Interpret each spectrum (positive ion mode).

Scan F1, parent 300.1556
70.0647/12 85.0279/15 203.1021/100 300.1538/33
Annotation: Fragments: 203.1021 C8H15N2O4+, 85.0279 C4H5O2+. C13H22N3O5+; most likely C13H21N3O5 as [M+H]+. No structure assigned. Likely class: Carboxylic acids and derivatives. RT 0.9 min.
Candidates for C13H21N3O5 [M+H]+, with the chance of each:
0.21 CC(NC(=O)C1CC(O)CN1C(=O)C1CCCN1)C(=O)O (in silico)
0.79 not listed

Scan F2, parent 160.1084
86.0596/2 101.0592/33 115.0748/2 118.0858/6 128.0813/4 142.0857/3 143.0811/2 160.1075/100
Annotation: Main product ions: 118.0858 C5H12NO2+, 101.0592 C5H9O2+. C6H14N3O2+; most likely C6H13N3O2 as [M+H]+. No structure assigned. Likely class: Carboxylic acids and derivatives. RT 0.9 min.
Candidates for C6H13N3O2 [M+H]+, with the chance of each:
0.37 Guanidinobutyric acid methyl ester, COC(=O)CCCNC(=N)N
0.07 delta-guanidinovaleric acid, N=C(N)NCCCCC(=O)O
0.56 not listed

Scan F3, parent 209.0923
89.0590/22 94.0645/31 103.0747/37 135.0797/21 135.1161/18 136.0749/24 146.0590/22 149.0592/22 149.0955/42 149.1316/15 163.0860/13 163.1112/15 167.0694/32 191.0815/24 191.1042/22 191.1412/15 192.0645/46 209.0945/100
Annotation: Assigned ions: 192.0645 C10H10NO3+, 167.0694 C9H11O3+. Composition C10H13N2O3+; not identified further. RT 1.4 min.

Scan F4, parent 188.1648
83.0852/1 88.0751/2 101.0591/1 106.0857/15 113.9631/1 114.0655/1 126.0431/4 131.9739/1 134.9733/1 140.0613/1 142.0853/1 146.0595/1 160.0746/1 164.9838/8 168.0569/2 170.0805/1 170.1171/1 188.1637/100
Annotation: Main product ions: 106.0857 C4H12NO2+, 101.0591 C5H9O2+, 88.0751 C4H10NO+. C10H22NO2+; most likely C10H21NO2 as [M+H]+. No structure assigned. RT 1.5 min.
Candidates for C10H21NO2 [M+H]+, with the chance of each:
0.28 Cyclohexyldiethanolamine, OCCN(CCO)C1CCCCC1
0.72 not listed

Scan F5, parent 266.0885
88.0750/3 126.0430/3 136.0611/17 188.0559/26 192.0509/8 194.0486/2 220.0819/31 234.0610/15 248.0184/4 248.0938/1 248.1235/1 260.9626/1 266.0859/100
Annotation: Main product ions: 234.0610 C9H8N5O3+, 220.0819 C9H10N5O2+, 192.0509 C7H6N5O2+, 188.0559 C8H6N5O+, 136.0611 C5H6N5+. C10H12N5O4+; most likely C10H11N5O4 as [M+H]+. No structure assigned. Likely class: Carboxylic acids and derivatives. RT 1.6 min.
Candidates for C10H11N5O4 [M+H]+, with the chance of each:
0.10 COC(=O)CC(Nc1ncnc2nc[nH]c12)C(=O)O (in silico)
0.04 2-(7H-purin-6-ylamino)pentanedioic acid, O=C(O)CCC(Nc1ncnc2nc[nH]c12)C(=O)O
0.86 not listed

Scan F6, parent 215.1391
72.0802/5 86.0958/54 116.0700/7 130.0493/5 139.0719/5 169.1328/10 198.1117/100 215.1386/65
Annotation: Main product ions: 198.1117 C10H16NO3+, 86.0958 C5H12N+. C10H19N2O3+; most likely C10H18N2O3 as [M+H]+. No structure assigned. Likely class: Carboxylic acids and derivatives. RT 1.8 min.
Candidates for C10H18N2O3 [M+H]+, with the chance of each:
0.13 2-amino-5-oxo-5-piperidin-1-ylpentanoic acid, NC(CCC(=O)N1CCCCC1)C(=O)O (in silico)
0.87 not listed

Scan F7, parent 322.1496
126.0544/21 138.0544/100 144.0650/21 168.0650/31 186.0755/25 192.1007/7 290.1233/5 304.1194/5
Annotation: Main product ions: 186.0755 C8H12NO4+, 168.0650 C8H10NO3+, 138.0544 C7H8NO2+, 126.0544 C6H8NO2+. C13H24NO8+; most likely C13H23NO8 as [M+H]+. No structure assigned. Likely class: Organooxygen compounds. RT 1.9 min.
Candidates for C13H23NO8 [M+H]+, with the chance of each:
0.30 COC(=O)C(C)OC1C(O)C(CO)OC(OC)C1NC(C)=O
0.03 CC(=O)NC1C(OCCCCC(=O)O)OC(CO)C(O)C1O
0.67 not listed

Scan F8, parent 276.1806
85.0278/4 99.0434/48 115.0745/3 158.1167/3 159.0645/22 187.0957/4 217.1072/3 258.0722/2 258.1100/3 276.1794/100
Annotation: Main product ions: 187.0957 C9H15O4+, 159.0645 C7H11O4+, 99.0434 C5H7O2+, 85.0278 C4H5O2+. Composition C13H26NO5+; not identified further. RT 2.1 min.

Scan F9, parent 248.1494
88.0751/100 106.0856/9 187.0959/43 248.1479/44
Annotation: Assigned ions: 187.0959 C9H15O4+, 106.0856 C4H12NO2+, 88.0751 C4H10NO+. C11H22NO5+; most likely C11H21NO5 as [M+H]+. No structure assigned. RT 2.4 min.
Candidates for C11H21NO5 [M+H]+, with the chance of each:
0.08 7-[bis(2-hydroxyethyl)amino]-7-oxoheptanoic acid, O=C(O)CCCCCC(=O)N(CCO)CCO
0.06 O=C(O)CCCCCC(=O)OCCNCCO (in silico)
0.86 not listed

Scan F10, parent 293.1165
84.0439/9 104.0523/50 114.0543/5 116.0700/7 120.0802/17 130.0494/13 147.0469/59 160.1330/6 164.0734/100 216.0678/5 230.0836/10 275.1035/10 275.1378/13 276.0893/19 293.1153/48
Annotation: Fragments: 164.0734 C6H14NO2S+, 147.0469 C6H11O2S+. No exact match. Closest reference: gamma-Glutamylmethionine, CSCCC(NC(=O)CCC(N)C(=O)O)C(=O)O ([M+H]+ 279.1009), shifted by +14.0157 (+CH2). So [M+H]+ of C11H20N2O5S. Most simply one more CH2 (methylated form or homolog), position undetermined. The scaffold is a hypothesis. RT 2.5 min.

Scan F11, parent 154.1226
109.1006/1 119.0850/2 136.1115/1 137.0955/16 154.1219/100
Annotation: Fragment formulas: 137.0955 C9H13O+, 119.0850 C9H11+. Composition C9H16NO+; not identified further. RT 2.5 min.

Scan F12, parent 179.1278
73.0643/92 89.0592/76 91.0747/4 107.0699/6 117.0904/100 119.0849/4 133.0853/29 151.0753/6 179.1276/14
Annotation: Main product ions: 117.0904 C6H13O2+, 89.0592 C4H9O2+, 73.0643 C4H9O+. C8H19O4+; most likely C8H18O4 as [M+H]+. No structure assigned. Likely class: Organooxygen compounds. RT 2.7 min.
Candidates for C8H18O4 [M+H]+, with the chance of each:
0.28 2-[2-(2-Ethoxyethoxy)ethoxy]ethanol, CCOCCOCCOCCO
0.72 not listed

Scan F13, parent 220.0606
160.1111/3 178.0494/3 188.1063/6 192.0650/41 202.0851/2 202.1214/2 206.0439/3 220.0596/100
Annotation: Peaks explained: 206.0439 C10H8NO4+, 192.0650 C10H10NO3+, 178.0494 C9H8NO3+. C11H10NO4+; most likely C11H9NO4 as [M+H]+. No structure assigned. RT 3.2 min.
Candidates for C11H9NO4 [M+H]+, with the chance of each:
0.42 4-hydroxy-8-methoxyquinoline-2-carboxylic acid, COc1cccc2c(O)cc(C(=O)O)nc12
0.04 COc1cc(C(=O)O)nc2c(O)cccc12
0.04 7-Methoxy-4-oxo-1,4-dihydroquinoline-2-carboxylic acid, COc1ccc2c(=O)cc(C(=O)O)[nH]c2c1
0.03 6-Methoxykynurenic acid, COc1ccc2[nH]c(C(=O)O)cc(=O)c2c1
0.47 not listed

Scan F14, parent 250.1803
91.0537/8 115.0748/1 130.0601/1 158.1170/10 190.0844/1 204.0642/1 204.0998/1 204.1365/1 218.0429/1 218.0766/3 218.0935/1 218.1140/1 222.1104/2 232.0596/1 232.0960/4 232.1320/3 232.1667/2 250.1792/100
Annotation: Main product ions: 158.1170 C8H16NO2+, 115.0748 C6H11O2+, 91.0537 C7H7+. Composition C15H24NO2+; not identified further. RT 3.2 min.
Candidates, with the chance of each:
0.09 C[N+](C)(CCCCCC(=O)O)Cc1ccccc1 as [M]+ (in silico)
0.03 8-(benzylamino)octanoic acid, O=C(O)CCCCCCCNCc1ccccc1 as [M+H]+
0.88 not listed

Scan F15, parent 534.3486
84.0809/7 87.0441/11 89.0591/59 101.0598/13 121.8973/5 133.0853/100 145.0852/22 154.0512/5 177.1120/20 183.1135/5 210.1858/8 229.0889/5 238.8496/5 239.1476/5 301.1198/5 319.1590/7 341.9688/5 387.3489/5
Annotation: Fragment formulas: 177.1120 C8H17O4+, 145.0852 C7H13O3+, 89.0591 C4H9O2+. C23H52NO12+; most likely C23H48O12 as [M+NH4]+. No structure assigned. RT 3.4 min.
Candidates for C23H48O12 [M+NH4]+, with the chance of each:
0.17 COCCOCCOCCOCCOCCOCCOCCOCCOCCOCCOCCO
0.08 CC(O)COCCOCCOCCOCCOCCOCCOCCOCCOCCOCCO
0.75 not listed

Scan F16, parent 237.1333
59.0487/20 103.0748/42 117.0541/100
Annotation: Fragment formulas: 117.0541 C5H9O3+, 103.0748 C5H11O2+, 59.0487 C3H7O+. C10H21O6+; most likely C10H20O6 as [M+H]+. No structure assigned. Likely class: Carboxylic acids and derivatives. RT 3.5 min.
Candidates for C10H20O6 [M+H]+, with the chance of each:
0.39 methyl 2-[2-[2-(2-methoxyethoxy)ethoxy]ethoxy]acetate, COCCOCCOCCOCC(=O)OC
0.24 2-[2-(2-methoxyethoxy)ethoxy]ethyl 2-methoxyacetate, COCCOCCOCCOC(=O)COC
0.37 not listed

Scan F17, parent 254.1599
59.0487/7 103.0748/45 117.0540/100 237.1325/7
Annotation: Peaks explained: 117.0540 C5H9O3+, 103.0748 C5H11O2+. Composition C10H24NO6+; not identified further. Likely class: Carboxylic acids and derivatives. RT 3.5 min.

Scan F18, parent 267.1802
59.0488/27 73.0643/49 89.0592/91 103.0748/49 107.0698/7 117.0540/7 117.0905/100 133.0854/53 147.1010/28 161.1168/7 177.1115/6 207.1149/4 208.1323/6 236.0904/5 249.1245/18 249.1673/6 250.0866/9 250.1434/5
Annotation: Main product ions: 117.0905 C6H13O2+, 103.0748 C5H11O2+, 89.0592 C4H9O2+, 73.0643 C4H9O+. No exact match. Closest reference: 2,5,8,11,14-Pentaoxahexadecan-16-ol, COCCOCCOCCOCCOCCO ([M+H]+ 253.1646), shifted by +14.0157 (+CH2). That gives C12H26O6 ([M+H]+). Treat the relationship as a lead only. RT 3.5 min.

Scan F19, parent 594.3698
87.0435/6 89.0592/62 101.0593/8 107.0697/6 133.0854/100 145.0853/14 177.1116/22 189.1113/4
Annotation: Main product ions: 177.1116 C8H17O4+, 89.0592 C4H9O2+, 87.0435 C4H7O2+. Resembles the [M+NH4]+ spectrum of dodecaethylene glycol (OCCOCCOCCOCCOCCOCCOCCOCCOCCOCCOCCOCCO, m/z 564.3590); the precursor differs by +CH2O. Ion C25H56NO14+, neutral C25H52O14. The link is tentative. RT 3.8 min.

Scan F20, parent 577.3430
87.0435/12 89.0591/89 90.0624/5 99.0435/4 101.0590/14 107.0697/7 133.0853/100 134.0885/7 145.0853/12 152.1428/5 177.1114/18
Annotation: Main product ions: 177.1114 C8H17O4+, 101.0590 C5H9O2+, 89.0591 C4H9O2+. Composition C25H53O14+; not identified further. RT 3.8 min.

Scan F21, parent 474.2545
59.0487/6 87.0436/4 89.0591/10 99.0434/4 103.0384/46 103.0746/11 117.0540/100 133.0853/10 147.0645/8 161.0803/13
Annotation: Fragments: 161.0803 C7H13O4+, 117.0540 C5H9O3+, 103.0746 C5H11O2+, 103.0384 C4H7O3+. Composition C19H40NO12+; not identified further. Likely class: Carboxylic acids and derivatives. RT 4.2 min.

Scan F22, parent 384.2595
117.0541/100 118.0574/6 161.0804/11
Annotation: Peaks explained: 161.0804 C7H13O4+, 117.0541 C5H9O3+. C17H38NO8+; most likely C17H34O8 as [M+NH4]+. No structure assigned. Likely class: Carboxylic acids and derivatives. RT 4.2 min.

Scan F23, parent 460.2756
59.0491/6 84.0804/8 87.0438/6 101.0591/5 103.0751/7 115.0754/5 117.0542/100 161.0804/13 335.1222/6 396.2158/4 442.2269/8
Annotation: Peaks explained: 161.0804 C7H13O4+, 117.0542 C5H9O3+, 103.0751 C5H11O2+. C19H42NO11+; most likely C19H38O11 as [M+NH4]+. No structure assigned. Likely class: Carboxylic acids and derivatives. RT 4.9 min.
Candidates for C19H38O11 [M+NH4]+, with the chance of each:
0.16 COC(=O)COCCOCCOCCOCCOCCOCCOCCOCCO
0.06 O=C(O)CCOCCOCCOCCOCCOCCOCCOCCOCCO
0.78 not listed

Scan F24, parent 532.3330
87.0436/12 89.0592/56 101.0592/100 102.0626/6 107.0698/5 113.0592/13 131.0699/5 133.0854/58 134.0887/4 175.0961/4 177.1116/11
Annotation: Peaks explained: 101.0592 C5H9O2+, 89.0592 C4H9O2+, 87.0436 C4H7O2+. Level 3: related to the [M+NH4]+ ion of undecaethylene glycol, OCCOCCOCCOCCOCCOCCOCCOCCOCCOCCOCCO, with +C (+12.0000 Da). That gives C23H46O12 ([M+NH4]+). The link is tentative. RT 5.0 min.

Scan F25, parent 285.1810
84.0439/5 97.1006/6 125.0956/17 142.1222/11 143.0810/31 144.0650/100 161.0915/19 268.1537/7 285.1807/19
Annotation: Fragments: 268.1537 C14H22NO4+, 161.0915 C6H13N2O3+, 144.0650 C6H10NO3+, 143.0810 C6H11N2O2+, 142.1222 C8H16NO+, 125.0956 C8H13O+. C14H25N2O4+; most likely C14H24N2O4 as [M+H]+. No structure assigned. Likely class: Carboxylic acids and derivatives. RT 5.4 min.
Candidates, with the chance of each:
0.15 CCCCCC=CC(=O)NC(CCC(N)=O)C(=O)OC as [M+H]+ (in silico)
0.05 CCCCCC(O)CC(=O)NC(CCC(N)=O)C(=O)OC as [M+H-H2O]+ (in silico)
0.80 not listed

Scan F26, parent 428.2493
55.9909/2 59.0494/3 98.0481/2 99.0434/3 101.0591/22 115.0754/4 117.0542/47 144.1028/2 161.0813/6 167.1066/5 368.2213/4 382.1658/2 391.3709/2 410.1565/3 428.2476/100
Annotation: Assigned ions: 167.1066 C10H15O2+, 117.0542 C5H9O3+, 115.0754 C6H11O2+, 101.0591 C5H9O2+. C18H38NO10+; most likely C18H34O10 as [M+NH4]+. No structure assigned. RT 5.4 min.
Candidates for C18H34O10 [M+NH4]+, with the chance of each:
0.07 COC(=O)COCCOCCOCCOCCOCCOCCOCC(C)=O (in silico)
0.06 CCOC(=O)CCOCCOCCOCCOCCOCCOCC(=O)OC
0.87 not listed

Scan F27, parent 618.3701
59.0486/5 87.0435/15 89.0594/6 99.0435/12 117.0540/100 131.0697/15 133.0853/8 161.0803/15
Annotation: Fragments: 161.0803 C7H13O4+, 131.0697 C6H11O3+, 117.0540 C5H9O3+, 87.0435 C4H7O2+. C27H56NO14+; most likely C27H52O14 as [M+NH4]+. No structure assigned. Likely class: Carboxylic acids and derivatives. RT 5.5 min.
Candidates, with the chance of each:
0.08 COC(=O)COCCOCCOCCOCCOCCOCCOCCOCCOCCOCC(=O)OC(C)(C)C as [M+NH4]+
0.08 CCOC(=O)CCOCCOCCOCCOCCOCCOCCOCCOCCOCCOCCC(=O)OC as [M+NH4]+
0.04 NCCOCCOCCOCCOCCOCCOCCOCCOCCOCCOCCOCCOCCC(=O)O as [M+H]+
0.80 not listed

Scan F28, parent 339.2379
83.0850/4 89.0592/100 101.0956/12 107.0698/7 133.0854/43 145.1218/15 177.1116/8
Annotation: Fragment formulas: 145.1218 C8H17O2+, 101.0956 C6H13O+, 89.0592 C4H9O2+. Composition C16H35O7+; not identified further. Likely class: Organooxygen compounds. RT 5.5 min.

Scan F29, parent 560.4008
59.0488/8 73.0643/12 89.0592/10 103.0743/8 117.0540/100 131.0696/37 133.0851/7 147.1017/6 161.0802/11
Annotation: Fragments: 131.0696 C6H11O3+, 117.0540 C5H9O3+, 73.0643 C4H9O+. C26H58NO11+; most likely C26H54O11 as [M+NH4]+. No structure assigned. RT 6.1 min.

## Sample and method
Source given for the study: environmental samples
Acquired on: LTQ Orbitrap Elite
Study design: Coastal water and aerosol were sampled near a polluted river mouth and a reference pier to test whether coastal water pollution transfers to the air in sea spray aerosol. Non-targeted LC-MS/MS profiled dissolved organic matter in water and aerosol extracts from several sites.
Extract: PPL solid-phase extraction
Site: Tijuana River
Method: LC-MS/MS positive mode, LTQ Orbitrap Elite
Material: seawater or river water
Setting: river water (Tijuana River)
Latitude and longitude as deposited: 32.55 N, 117.08 W
Project: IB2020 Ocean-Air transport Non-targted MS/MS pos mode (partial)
